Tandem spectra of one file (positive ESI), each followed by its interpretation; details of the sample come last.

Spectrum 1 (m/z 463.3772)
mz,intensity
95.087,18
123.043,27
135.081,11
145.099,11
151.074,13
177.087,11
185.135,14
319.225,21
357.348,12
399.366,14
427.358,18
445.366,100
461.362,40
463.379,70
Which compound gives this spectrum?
The ion is C29H51O4+. (p = 0.95). RT = 11.6 min.
Chance of each structure for C29H50O4 [M+H]+: 0.10 Alpha-Tocospiro A, CC(=O)C1(O)C(C)=C(C)C(=O)C12CCC(C)(CCCC(C)CCCC(C)CCCC(C)C)O2 | 0.90 something else

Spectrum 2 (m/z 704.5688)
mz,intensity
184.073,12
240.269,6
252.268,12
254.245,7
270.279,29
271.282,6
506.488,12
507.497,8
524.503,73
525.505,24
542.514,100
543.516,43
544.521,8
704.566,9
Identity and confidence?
C39H78NO9+; most likely C39H77NO9 as [M+H]+. No structure assigned. Likely class: Sphingolipids. (p = 0.93). RT = 11.7 min

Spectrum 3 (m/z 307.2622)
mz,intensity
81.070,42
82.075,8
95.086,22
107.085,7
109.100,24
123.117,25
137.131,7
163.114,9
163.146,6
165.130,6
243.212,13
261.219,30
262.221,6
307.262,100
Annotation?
The ion is C20H35O2+. Likely class: Fatty Acyls. (p = 1.00). RT = 11.1 min

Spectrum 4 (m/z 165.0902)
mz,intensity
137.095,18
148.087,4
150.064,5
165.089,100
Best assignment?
The ion is C10H13O2+. May be an in-source fragment. (p = 0.95). RT = 11.1 min

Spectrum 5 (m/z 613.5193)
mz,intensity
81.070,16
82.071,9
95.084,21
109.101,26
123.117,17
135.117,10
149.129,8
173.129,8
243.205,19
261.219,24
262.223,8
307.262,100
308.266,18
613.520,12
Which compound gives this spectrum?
The ion is C40H69O4+. (p = 0.98). RT = 11.2 min

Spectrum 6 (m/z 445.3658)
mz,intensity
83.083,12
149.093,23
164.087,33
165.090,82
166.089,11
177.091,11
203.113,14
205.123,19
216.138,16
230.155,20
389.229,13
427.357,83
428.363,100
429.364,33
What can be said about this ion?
The ion is C29H49O3+. (p = 0.91). RT = 11.1 min

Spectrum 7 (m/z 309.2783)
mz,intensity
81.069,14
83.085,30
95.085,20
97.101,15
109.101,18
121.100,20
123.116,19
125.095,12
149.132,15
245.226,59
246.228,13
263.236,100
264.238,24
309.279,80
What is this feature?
Lipid FA 18:2 ethyl ester (C20H36O2, [M+H]+), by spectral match. Compound class: fatty acid ester. RT = 11.7 min

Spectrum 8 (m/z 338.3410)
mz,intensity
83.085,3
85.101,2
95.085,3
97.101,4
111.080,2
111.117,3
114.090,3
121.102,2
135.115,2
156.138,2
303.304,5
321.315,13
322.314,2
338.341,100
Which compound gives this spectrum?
C22H44NO+; most likely C22H43NO as [M+H]+. No structure assigned. Likely class: Fatty Acyls. (p = 0.98). RT = 11.5 min

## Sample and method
Source: Mus musculus
MS platform: Bruker impact HD (Q-TOF)
Preparation in this study: Tissue and biofluid extracts analysed by LC-MS/MS on a Bruker impact HD Q-TOF.
Time: embryonic day 17.5
Dataset: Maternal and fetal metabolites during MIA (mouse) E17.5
